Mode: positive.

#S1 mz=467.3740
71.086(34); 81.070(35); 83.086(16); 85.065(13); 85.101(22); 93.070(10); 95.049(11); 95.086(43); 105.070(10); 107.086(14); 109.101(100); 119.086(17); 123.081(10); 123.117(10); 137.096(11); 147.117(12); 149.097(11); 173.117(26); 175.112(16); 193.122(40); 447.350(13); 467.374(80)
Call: Best formula C28H50O5 as [M+H]+; not identified further. It comes off at 13.6 min.
Peak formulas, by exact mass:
  71.086 C5H11+
  81.070 C6H9+
  83.086 C6H11+
  85.065 C5H9O+
  85.101 C6H13+
  93.070 C7H9+
  95.049 C6H7O+
  95.086 C7H11+
  105.070 C8H9+
  107.086 C8H11+
  109.101 C8H13+
  119.086 C9H11+
  123.081 C8H11O+
  123.117 C9H15+
  137.096 C9H13O+
  147.117 C11H15+
  149.097 C10H13O+
  173.117 C9H17O3+
  175.112 C12H15O+
  193.122 C12H17O2+
  467.374 precursor

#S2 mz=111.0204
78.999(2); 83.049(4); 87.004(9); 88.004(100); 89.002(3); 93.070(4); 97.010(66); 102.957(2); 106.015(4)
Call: Not annotated. It comes off at 12.8 min.

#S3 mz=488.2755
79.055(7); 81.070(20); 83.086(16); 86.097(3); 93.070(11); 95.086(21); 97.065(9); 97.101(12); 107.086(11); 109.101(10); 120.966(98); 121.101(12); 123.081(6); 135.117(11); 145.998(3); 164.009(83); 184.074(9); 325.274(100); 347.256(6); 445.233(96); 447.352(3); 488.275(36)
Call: Composition C22H44NNaO7P+; not identified further. It comes off at 12.2 min.
Peak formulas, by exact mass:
  79.055 C6H7+
  81.070 C6H9+
  83.086 C6H11+
  93.070 C7H9+
  95.086 C7H11+
  97.065 C6H9O+
  97.101 C7H13+
  107.086 C8H11+
  109.101 C8H13+
  121.101 C9H13+
  123.081 C8H11O+
  135.117 C10H15+
  164.009 C2H8NNaO4P+
  325.274 C20H37O3+
  347.256 C20H36NaO3+
  445.233 C20H39NaO7P+ loss of C2H5N
  488.275 precursor

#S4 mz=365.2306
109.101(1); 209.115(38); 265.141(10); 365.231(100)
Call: Ion C19H34NaO5+, likely [M+Na]+ of C19H34O5; structure open. Class: Fatty Acyls. It comes off at 11.8 min.
Peak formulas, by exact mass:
  209.115 C10H18NaO3+
  265.141 C13H22NaO4+
  365.231 precursor

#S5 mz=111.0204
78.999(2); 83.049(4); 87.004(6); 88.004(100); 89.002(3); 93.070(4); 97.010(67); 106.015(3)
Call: Unassigned. It comes off at 11.5 min.

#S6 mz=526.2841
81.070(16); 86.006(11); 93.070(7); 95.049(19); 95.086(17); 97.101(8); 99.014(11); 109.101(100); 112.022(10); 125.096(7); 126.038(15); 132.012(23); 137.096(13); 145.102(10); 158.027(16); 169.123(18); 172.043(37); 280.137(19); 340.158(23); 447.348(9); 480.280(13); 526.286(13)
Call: Composition C27H44NO7S+; not identified further. It comes off at 13.1 min.
Peak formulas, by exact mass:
  81.070 C6H9+
  86.006 C3H4NS+
  93.070 C7H9+
  95.049 C6H7O+
  95.086 C7H11+
  97.101 C7H13+
  109.101 C8H13+
  112.022 C5H6NS+
  125.096 C8H13O+
  126.038 C6H8NS+
  132.012 C4H6NO2S+
  137.096 C9H13O+
  145.102 C11H13+
  158.027 C6H8NO2S+
  169.123 C10H17O2+
  172.043 C7H10NO2S+
  280.137 C15H22NO2S+
  340.158 C17H26NO4S+
  480.280 C26H42NO5S+ loss of CH2O2
  526.286 precursor

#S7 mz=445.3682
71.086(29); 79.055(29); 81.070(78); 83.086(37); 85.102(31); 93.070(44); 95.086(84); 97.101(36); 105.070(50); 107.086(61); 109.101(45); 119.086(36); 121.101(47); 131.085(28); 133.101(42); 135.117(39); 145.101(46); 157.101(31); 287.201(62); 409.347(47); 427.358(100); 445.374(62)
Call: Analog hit: cholestan-6-oxo-3,5-diol (LMST01010126) | CC(C)CCCC(C)C1CCC2C3CC(=O)C4(O)CC(O)CCC4(C)C3CCC12C | [M+H-H2O]+ | delta +44.0262 | +C2H4O. That gives C29H49O3+. The scaffold is a hypothesis. It comes off at 13.8 min.
Peak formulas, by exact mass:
  71.086 C5H11+
  81.070 C6H9+
  83.086 C6H11+
  93.070 C7H9+
  95.086 C7H11+
  97.101 C7H13+
  105.070 C8H9+
  107.086 C8H11+
  109.101 C8H13+
  119.086 C9H11+
  121.101 C9H13+
  131.085 C10H11+
  133.101 C10H13+
  135.117 C10H15+
  145.101 C11H13+
  157.101 C12H13+
  409.347 C29H45O+ loss of 2 H2O
  427.358 C29H47O2+ loss of H2O
  445.374 precursor

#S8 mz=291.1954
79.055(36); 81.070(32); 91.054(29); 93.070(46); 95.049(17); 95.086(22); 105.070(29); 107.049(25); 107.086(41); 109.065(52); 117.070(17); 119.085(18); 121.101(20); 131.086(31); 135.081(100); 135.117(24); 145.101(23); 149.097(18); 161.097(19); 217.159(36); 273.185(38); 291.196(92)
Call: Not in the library, but it fragments like nandrolone (CC12CCC3C4=C(CCC3C1CCC2O)CC(=O)CC4) offset by +15.9949 = +O. Formula C18H26O3, [M+H]+. The scaffold is a hypothesis. It comes off at 11.8 min.
Peak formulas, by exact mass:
  79.055 C6H7+
  81.070 C6H9+
  91.054 C7H7+
  93.070 C7H9+
  95.049 C6H7O+
  95.086 C7H11+
  105.070 C8H9+
  107.049 C7H7O+
  107.086 C8H11+
  109.065 C7H9O+
  117.070 C9H9+
  119.085 C9H11+
  121.101 C9H13+
  131.086 C10H11+
  135.081 C9H11O+
  135.117 C10H15+
  145.101 C11H13+
  149.097 C10H13O+
  161.097 C11H13O+
  273.185 C18H25O2+ loss of H2O
  291.196 precursor

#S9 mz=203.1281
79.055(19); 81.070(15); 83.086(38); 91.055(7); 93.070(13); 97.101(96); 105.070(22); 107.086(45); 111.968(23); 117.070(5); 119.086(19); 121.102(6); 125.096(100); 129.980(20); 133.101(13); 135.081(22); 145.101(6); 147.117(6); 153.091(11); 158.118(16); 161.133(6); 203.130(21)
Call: Ion C10H19O4+, likely [M+H]+ of C10H18O4; structure open. It comes off at 13.1 min.
Peak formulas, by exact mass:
  79.055 C6H7+
  81.070 C6H9+
  83.086 C6H11+
  91.055 C7H7+
  93.070 C7H9+
  97.101 C7H13+
  105.070 C8H9+ loss of C2H10O4
  107.086 C8H11+ loss of C2H8O4
  117.070 C9H9+ loss of CH10O4
  119.086 C9H11+ loss of CH8O4
  121.102 C9H13+ loss of CH6O4
  125.096 C8H13O+ loss of C2H6O3
  135.081 C9H11O+ loss of CH8O3
  153.091 C9H13O2+ loss of CH6O2
  203.130 precursor
Ranked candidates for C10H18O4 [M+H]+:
  0.30 COC(=O)CCCCCCCC(=O)O
  0.15 Sebacic acid, O=C(O)CCCCCCCCC(=O)O
  0.55 none of these

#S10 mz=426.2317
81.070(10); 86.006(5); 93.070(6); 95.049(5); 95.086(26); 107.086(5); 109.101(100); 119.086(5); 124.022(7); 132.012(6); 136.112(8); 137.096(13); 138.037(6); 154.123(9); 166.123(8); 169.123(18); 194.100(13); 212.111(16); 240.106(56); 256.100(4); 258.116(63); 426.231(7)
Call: Best ion formula, uncertain: C22H36NO5S+. It comes off at 13.4 min.
Peak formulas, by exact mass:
  81.070 C6H9+
  86.006 C3H4NS+
  93.070 C7H9+
  95.049 C6H7O+
  95.086 C7H11+
  107.086 C8H11+
  109.101 C8H13+
  119.086 C9H11+
  124.022 C6H6NS+
  132.012 C4H6NO2S+
  136.112 C9H14N+
  137.096 C9H13O+
  138.037 C7H8NS+
  154.123 C9H16NO+
  166.123 C10H16NO+
  169.123 C10H17O2+
  194.100 C11H16NS+
  212.111 C11H18NOS+
  240.106 C12H18NO2S+
  256.100 C12H18NO3S+
  258.116 C12H20NO3S+
  426.231 precursor

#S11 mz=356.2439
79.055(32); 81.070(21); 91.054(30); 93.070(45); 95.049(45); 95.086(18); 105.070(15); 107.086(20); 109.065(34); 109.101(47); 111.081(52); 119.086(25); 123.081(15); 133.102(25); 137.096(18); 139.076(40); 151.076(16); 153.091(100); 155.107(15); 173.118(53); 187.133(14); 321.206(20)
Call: Ion C19H34NO5+, likely [M+NH4]+ of C19H30O5; structure open. It comes off at 11.9 min.
Peak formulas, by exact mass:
  79.055 C6H7+
  81.070 C6H9+
  91.054 C7H7+
  93.070 C7H9+
  95.049 C6H7O+
  95.086 C7H11+
  105.070 C8H9+
  107.086 C8H11+
  109.065 C7H9O+
  109.101 C8H13+
  111.081 C7H11O+
  119.086 C9H11+
  123.081 C8H11O+
  133.102 C10H13+
  137.096 C9H13O+
  139.076 C8H11O2+
  151.076 C9H11O2+
  153.091 C9H13O2+
  155.107 C9H15O2+
  173.118 C9H17O3+
  187.133 C10H19O3+
  321.206 C19H29O4+ loss of H2O + NH3

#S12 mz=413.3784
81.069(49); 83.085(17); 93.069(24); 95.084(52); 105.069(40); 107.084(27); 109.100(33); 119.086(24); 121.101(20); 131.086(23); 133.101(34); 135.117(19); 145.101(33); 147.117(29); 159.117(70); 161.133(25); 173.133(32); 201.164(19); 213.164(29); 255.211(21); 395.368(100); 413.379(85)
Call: Composition C29H49O+; not identified further. Class: Steroids and steroid derivatives. It comes off at 13.4 min.
Peak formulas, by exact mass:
  119.086 C9H11+
  121.101 C9H13+
  131.086 C10H11+
  133.101 C10H13+
  135.117 C10H15+
  145.101 C11H13+
  147.117 C11H15+
  159.117 C12H15+
  161.133 C12H17+
  173.133 C13H17+
  201.164 C15H21+
  213.164 C16H21+
  255.211 C19H27+
  395.368 C29H47+ loss of H2O
  413.379 precursor

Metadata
Source: Solanum lycopersicum
Acquired on: Q Exactive
Preparation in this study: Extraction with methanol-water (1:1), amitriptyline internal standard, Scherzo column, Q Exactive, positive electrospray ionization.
This injection: method: Scherzo column, positive ESI, Q Exactive; material: Placenta; extract: methanol-water (1:1)
Dataset: Tomato Endophyte Positive Mode
Accession: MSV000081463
